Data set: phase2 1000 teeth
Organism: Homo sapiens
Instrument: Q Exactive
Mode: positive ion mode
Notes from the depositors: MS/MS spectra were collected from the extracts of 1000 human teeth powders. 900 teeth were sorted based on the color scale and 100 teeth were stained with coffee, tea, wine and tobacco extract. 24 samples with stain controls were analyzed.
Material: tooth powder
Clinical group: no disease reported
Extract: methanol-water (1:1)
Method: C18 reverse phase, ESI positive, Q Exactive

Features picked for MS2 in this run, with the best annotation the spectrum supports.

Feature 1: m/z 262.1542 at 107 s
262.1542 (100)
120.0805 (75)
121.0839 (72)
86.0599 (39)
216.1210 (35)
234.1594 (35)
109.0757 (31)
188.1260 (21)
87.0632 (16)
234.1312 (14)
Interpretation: Tentative composition C14H20N3O2+. Confidence 0.57.
Fragment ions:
86.0599: C4H8NO+
109.0757: C6H9N2+
120.0805: C8H10N+
234.1594: C13H20N3O+ loss of CO
262.1542: C14H20N3O2+ (precursor)

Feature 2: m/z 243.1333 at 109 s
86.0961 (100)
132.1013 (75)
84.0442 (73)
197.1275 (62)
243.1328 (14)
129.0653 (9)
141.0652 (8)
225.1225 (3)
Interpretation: The ion is C11H19N2O4+. Likely class: Carboxylic acids and derivatives. Confidence 1.00.
Fragment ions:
84.0442: C4H6NO+
86.0961: C5H12N+
129.0653: C5H9N2O2+
132.1013: C6H14NO2+
141.0652: C6H9N2O2+
197.1275: C10H17N2O2+ loss of CH2O2
243.1328: C11H19N2O4+ (precursor)

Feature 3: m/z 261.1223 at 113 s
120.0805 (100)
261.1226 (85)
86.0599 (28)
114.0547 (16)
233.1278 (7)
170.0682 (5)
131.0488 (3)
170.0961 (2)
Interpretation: Tentative: cyclo(Phe-4-Hyp) (C14H16N2O3, [M+H]+), O=C1NC(Cc2ccccc2)C(=O)N2CC(O)CC12, or a close isomer. The spectrum does not separate it from cyclo(-L-Phe-D-6-Hyp) (O=C1C(Cc2ccccc2)NC(=O)C2(O)CCCN12).
Fragment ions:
114.0547: C5H8NO2+
120.0805: C8H10N+
131.0488: C9H7O+
233.1278: C13H17N2O2+ loss of CO
261.1226: C14H17N2O3+ (precursor)
